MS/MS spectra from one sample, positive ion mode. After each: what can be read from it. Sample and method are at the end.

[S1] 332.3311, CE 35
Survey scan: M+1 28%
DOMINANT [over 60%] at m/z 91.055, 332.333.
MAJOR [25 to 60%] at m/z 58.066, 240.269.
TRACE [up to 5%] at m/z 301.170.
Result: Ion formula C23H42N+; adduct and structure open. Likely class: Benzene and substituted derivatives. Estimated probability 1.00. RT 10.2 min.
Peak assignments: 58.066 C3H8N+; 91.055 C7H7+; 240.269 C16H34N+; 332.333 C23H42N+ (precursor)

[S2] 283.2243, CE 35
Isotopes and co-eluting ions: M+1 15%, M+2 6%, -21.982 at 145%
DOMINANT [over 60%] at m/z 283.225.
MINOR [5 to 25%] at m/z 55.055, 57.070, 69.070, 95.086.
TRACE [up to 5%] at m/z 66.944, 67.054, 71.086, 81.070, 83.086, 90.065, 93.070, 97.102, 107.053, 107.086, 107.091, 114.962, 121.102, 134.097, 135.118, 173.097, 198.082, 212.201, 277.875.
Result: C15H32NaO3+; most likely C15H32O3 as [M+Na]+. No structure assigned. Likely class: Organooxygen compounds. Another ion of the same compound would help confirm this. Estimated probability 0.90. RT 10.2 min.
Peak assignments: 55.055 C4H7+; 57.070 C4H9+; 67.054 C5H7+; 69.070 C5H9+; 71.086 C5H11+; 81.070 C6H9+; 83.086 C6H11+; 93.070 C7H9+; 95.086 C7H11+; 97.102 C7H13+; 107.086 C8H11+; 121.102 C9H13+; 135.118 C10H15+; 283.225 C15H32NaO3+ (precursor)

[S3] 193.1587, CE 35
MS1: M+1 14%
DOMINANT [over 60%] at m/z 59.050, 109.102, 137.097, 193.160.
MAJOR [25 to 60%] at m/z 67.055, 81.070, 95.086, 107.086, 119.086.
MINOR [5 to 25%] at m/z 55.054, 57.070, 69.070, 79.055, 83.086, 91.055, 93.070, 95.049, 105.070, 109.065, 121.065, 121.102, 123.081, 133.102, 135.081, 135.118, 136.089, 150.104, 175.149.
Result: C13H21O+; most likely C13H20O as [M+H]+. No structure assigned. Estimated probability 0.73. RT 10.2 min.
Peak assignments: 55.054 C4H7+; 57.070 C4H9+; 59.050 C3H7O+; 67.055 C5H7+; 69.070 C5H9+; 79.055 C6H7+; 81.070 C6H9+; 83.086 C6H11+; 91.055 C7H7+; 93.070 C7H9+; 95.049 C6H7O+; 95.086 C7H11+; 105.070 C8H9+; 107.086 C8H11+; 109.065 C7H9O+; 109.102 C8H13+; 119.086 C9H11+; 121.065 C8H9O+; 121.102 C9H13+; 123.081 C8H11O+; 133.102 C10H13+; 135.081 C9H11O+; 135.118 C10H15+; 136.089 C9H12O+•; 137.097 C9H13O+; 175.149 C13H19+; 193.160 C13H21O+ (precursor)

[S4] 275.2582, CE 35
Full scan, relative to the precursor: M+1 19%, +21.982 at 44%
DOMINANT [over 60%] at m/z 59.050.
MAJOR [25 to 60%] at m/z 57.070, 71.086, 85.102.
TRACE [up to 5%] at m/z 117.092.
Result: C16H35O3+; most likely C16H34O3 as [M+H]+. No structure assigned. Estimated probability 0.99. RT 10.2 min.
Peak assignments: 57.070 C4H9+; 59.050 C3H7O+; 71.086 C5H11+; 85.102 C6H13+; 117.092 C6H13O2+
Candidates for C16H34O3 [M+H]+, with the chance of each: 0.11 1-(1-decoxypropan-2-yloxy)propan-2-ol, CCCCCCCCCCOCC(C)OCC(C)O; 0.08 CC(C)CCCC(C)CCOCC(C)OCC(C)O (in silico); 0.81 other

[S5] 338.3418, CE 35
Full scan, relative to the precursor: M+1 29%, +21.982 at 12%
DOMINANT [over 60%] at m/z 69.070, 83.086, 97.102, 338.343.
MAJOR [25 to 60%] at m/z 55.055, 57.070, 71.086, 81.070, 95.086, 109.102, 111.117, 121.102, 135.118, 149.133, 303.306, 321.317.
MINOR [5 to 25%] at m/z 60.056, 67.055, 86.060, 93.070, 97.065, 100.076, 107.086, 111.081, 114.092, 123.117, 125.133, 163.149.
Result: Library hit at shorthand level: FA 22:1 amide | C22H43NO | [M+H]+. RT 10.2 min.
Peak assignments: 55.055 C4H7+; 57.070 C4H9+; 67.055 C5H7+; 69.070 C5H9+; 71.086 C5H11+; 81.070 C6H9+; 83.086 C6H11+; 86.060 C4H8NO+; 93.070 C7H9+; 95.086 C7H11+; 97.065 C6H9O+; 97.102 C7H13+; 100.076 C5H10NO+; 107.086 C8H11+; 109.102 C8H13+; 111.081 C7H11O+; 111.117 C8H15+; 114.092 C6H12NO+; 121.102 C9H13+; 123.117 C9H15+; 125.133 C9H17+; 135.118 C10H15+; 149.133 C11H17+; 163.149 C12H19+; 303.306 C22H39+; 321.317 C22H41O+; 338.343 C22H44NO+ (precursor)

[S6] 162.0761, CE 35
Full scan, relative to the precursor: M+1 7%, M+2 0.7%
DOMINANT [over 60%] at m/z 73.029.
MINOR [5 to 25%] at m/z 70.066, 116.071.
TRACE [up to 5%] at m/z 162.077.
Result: Ion formula C6H12NO4+; adduct and structure open. Estimated probability 0.99. RT 10.2 min.
Peak assignments: 70.066 C4H8N+; 73.029 C3H5O2+; 116.071 C5H10NO2+; 162.077 C6H12NO4+ (precursor)

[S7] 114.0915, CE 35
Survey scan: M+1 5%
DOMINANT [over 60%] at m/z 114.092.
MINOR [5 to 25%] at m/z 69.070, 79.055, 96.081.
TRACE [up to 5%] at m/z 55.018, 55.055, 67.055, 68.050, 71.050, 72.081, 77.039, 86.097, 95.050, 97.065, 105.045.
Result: Ion formula C6H12NO+; adduct and structure open. Estimated probability 1.00. RT 10.2 min.
Peak assignments: 55.018 C3H3O+; 55.055 C4H7+; 67.055 C5H7+; 68.050 C4H6N+; 69.070 C5H9+; 71.050 C4H7O+; 72.081 C4H10N+; 79.055 C6H7+; 86.097 C5H12N+; 96.081 C6H10N+; 97.065 C6H9O+; 114.092 C6H12NO+ (precursor)

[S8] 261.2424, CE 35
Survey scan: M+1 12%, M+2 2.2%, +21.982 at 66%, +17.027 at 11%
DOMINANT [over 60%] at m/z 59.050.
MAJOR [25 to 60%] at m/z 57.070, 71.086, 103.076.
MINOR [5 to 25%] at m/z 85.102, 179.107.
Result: C15H33O3+; most likely C15H32O3 as [M+H]+. No structure assigned. Likely class: Organooxygen compounds. Estimated probability 0.97. RT 10.3 min.
Peak assignments: 57.070 C4H9+; 59.050 C3H7O+; 71.086 C5H11+; 85.102 C6H13+; 103.076 C5H11O2+
Candidates for C15H32O3 [M+H]+, with the chance of each: 0.45 1-[2-(2-methoxyethoxy)ethoxy]decane, CCCCCCCCCCOCCOCCOC; 0.55 other

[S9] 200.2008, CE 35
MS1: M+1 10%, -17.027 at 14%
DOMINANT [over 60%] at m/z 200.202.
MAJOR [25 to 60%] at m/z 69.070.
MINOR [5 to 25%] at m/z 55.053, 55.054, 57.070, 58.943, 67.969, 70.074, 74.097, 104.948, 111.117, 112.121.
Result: Ion formula C12H26NO+; adduct and structure open. Estimated probability 0.97. RT 10.3 min.
Peak assignments: 55.054 C4H7+; 57.070 C4H9+; 69.070 C5H9+; 74.097 C4H12N+; 111.117 C8H15+; 200.202 C12H26NO+ (precursor)

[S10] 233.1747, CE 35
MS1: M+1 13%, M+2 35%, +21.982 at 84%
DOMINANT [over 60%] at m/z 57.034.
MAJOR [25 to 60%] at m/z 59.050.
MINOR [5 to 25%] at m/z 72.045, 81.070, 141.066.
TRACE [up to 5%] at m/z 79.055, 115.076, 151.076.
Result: Ion formula C12H25O4+; adduct and structure open. Estimated probability 0.98. RT 10.3 min.
Peak assignments: 57.034 C3H5O+; 59.050 C3H7O+; 79.055 C6H7+; 81.070 C6H9+; 115.076 C6H11O2+
Candidates, with the chance of each: 0.05 C=CCOCC(C)OCC(C)OCC(C)O as [M+H]+; 0.05 Tetrapropylene glycol, CC(O)COC(C)COC(C)COC(C)CO as [M+H-H2O]+; 0.90 other

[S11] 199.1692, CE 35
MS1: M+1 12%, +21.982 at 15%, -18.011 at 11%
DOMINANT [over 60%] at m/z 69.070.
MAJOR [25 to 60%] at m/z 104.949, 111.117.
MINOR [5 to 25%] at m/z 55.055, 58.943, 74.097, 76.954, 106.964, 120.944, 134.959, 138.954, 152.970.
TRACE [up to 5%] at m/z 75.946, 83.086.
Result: Ion formula C12H23O2+; adduct and structure open. Estimated probability 1.00. RT 10.3 min.
Peak assignments: 55.055 C4H7+; 69.070 C5H9+; 83.086 C6H11+; 111.117 C8H15+

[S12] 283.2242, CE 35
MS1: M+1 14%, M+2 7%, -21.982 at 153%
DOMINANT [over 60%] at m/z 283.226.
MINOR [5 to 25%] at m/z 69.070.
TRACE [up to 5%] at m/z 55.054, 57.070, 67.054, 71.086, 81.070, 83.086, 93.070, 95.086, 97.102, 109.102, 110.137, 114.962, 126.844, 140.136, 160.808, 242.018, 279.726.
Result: C15H32NaO3+; most likely C15H32O3 as [M+Na]+. No structure assigned. Likely class: Organooxygen compounds. Another ion of the same compound would help confirm this. Estimated probability 0.90. RT 10.3 min.
Peak assignments: 55.054 C4H7+; 57.070 C4H9+; 67.054 C5H7+; 69.070 C5H9+; 71.086 C5H11+; 81.070 C6H9+; 83.086 C6H11+; 93.070 C7H9+; 95.086 C7H11+; 97.102 C7H13+; 109.102 C8H13+; 283.226 C15H32NaO3+ (precursor)

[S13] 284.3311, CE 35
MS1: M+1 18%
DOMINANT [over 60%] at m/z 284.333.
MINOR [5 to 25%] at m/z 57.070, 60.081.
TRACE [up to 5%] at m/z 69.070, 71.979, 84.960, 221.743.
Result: Ion formula C19H42N+; adduct and structure open. Estimated probability 1.00. RT 10.3 min.
Peak assignments: 57.070 C4H9+; 60.081 C3H10N+; 69.070 C5H9+; 284.333 C19H42N+ (precursor)

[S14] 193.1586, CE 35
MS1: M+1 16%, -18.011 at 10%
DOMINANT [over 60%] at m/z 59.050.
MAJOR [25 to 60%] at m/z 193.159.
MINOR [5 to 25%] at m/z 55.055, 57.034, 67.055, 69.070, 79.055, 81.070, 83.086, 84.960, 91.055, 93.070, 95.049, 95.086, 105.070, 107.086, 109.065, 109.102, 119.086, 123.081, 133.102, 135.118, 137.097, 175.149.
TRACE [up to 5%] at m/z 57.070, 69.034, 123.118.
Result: C13H21O+; most likely C13H20O as [M+H]+. No structure assigned. Estimated probability 0.72. RT 10.3 min.
Peak assignments: 55.055 C4H7+; 57.034 C3H5O+; 57.070 C4H9+; 59.050 C3H7O+; 67.055 C5H7+; 69.034 C4H5O+; 69.070 C5H9+; 79.055 C6H7+; 81.070 C6H9+; 83.086 C6H11+; 91.055 C7H7+; 93.070 C7H9+; 95.049 C6H7O+; 95.086 C7H11+; 105.070 C8H9+; 107.086 C8H11+; 109.065 C7H9O+; 109.102 C8H13+; 119.086 C9H11+; 123.081 C8H11O+; 123.118 C9H15+; 133.102 C10H13+; 135.118 C10H15+; 137.097 C9H13O+; 175.149 C13H19+; 193.159 C13H21O+ (precursor)

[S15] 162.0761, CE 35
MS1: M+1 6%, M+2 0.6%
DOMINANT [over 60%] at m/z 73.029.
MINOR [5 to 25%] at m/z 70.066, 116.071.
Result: Ion formula C6H12NO4+; adduct and structure open. Estimated probability 0.99. RT 10.3 min.
Peak assignments: 70.066 C4H8N+; 73.029 C3H5O2+; 116.071 C5H10NO2+

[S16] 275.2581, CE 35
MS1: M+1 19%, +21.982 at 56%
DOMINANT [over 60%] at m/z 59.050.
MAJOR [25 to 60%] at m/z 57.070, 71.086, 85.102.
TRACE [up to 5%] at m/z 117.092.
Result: C16H35O3+; most likely C16H34O3 as [M+H]+. No structure assigned. Estimated probability 0.98. RT 10.3 min.
Peak assignments: 57.070 C4H9+; 59.050 C3H7O+; 71.086 C5H11+; 85.102 C6H13+; 117.092 C6H13O2+
Candidates for C16H34O3 [M+H]+, with the chance of each: 0.11 1-(1-decoxypropan-2-yloxy)propan-2-ol, CCCCCCCCCCOCC(C)OCC(C)O; 0.08 CC(C)CCCC(C)CCOCC(C)OCC(C)O (in silico); 0.81 other

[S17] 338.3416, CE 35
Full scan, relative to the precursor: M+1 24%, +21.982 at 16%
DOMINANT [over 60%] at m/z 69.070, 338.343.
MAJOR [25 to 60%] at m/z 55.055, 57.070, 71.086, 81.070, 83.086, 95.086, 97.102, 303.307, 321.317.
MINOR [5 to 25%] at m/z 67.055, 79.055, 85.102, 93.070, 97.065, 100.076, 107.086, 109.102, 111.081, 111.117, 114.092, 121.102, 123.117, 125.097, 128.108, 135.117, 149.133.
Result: FA 22:1 amide, C22H43NO, [M+H]+ (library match). RT 10.3 min.
Peak assignments: 55.055 C4H7+; 57.070 C4H9+; 67.055 C5H7+; 69.070 C5H9+; 71.086 C5H11+; 79.055 C6H7+; 81.070 C6H9+; 83.086 C6H11+; 85.102 C6H13+; 93.070 C7H9+; 95.086 C7H11+; 97.065 C6H9O+; 97.102 C7H13+; 100.076 C5H10NO+; 107.086 C8H11+; 109.102 C8H13+; 111.081 C7H11O+; 111.117 C8H15+; 114.092 C6H12NO+; 121.102 C9H13+; 123.117 C9H15+; 125.097 C8H13O+; 128.108 C7H14NO+; 135.117 C10H15+; 149.133 C11H17+; 303.307 C22H39+; 321.317 C22H41O+; 338.343 C22H44NO+ (precursor)

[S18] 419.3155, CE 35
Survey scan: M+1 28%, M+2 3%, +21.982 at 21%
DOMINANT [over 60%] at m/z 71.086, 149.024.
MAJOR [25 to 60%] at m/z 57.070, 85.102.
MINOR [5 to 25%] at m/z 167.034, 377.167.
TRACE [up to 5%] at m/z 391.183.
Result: C26H43O4+ fits the precursor and fragments; [M+H]+ of C26H42O4. Structure not assigned. RT 10.3 min.
Peak assignments: 57.070 C4H9+; 71.086 C5H11+; 85.102 C6H13+; 149.024 C8H5O3+; 167.034 C8H7O4+

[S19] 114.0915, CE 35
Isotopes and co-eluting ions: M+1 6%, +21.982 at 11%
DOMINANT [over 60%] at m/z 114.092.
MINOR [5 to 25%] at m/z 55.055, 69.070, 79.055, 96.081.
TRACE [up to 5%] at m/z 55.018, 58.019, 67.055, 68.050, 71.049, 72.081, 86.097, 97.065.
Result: Ion formula C6H12NO+; adduct and structure open. Estimated probability 1.00. RT 10.3 min.
Peak assignments: 55.018 C3H3O+; 55.055 C4H7+; 67.055 C5H7+; 68.050 C4H6N+; 69.070 C5H9+; 71.049 C4H7O+; 72.081 C4H10N+; 79.055 C6H7+; 86.097 C5H12N+; 96.081 C6H10N+; 97.065 C6H9O+; 114.092 C6H12NO+ (precursor)

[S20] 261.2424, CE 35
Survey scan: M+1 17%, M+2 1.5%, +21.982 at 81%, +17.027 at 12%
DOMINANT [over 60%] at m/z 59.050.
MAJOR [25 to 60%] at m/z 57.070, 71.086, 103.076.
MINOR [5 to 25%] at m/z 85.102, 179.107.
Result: C15H33O3+; most likely C15H32O3 as [M+H]+. No structure assigned. Estimated probability 0.96. RT 10.3 min.
Peak assignments: 57.070 C4H9+; 59.050 C3H7O+; 71.086 C5H11+; 85.102 C6H13+; 103.076 C5H11O2+
Candidates for C15H32O3 [M+H]+, with the chance of each: 0.45 1-[2-(2-methoxyethoxy)ethoxy]decane, CCCCCCCCCCOCCOCCOC; 0.55 other

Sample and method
Organism or sample type: Vibrio cholerae
Instrument: Thermo Fusion Orbitrap
Genotype: wild type
Method: rp pos
Material: bacterial cells
Strain: N16961 background
Run details: sample source: Bacterial origin
Project: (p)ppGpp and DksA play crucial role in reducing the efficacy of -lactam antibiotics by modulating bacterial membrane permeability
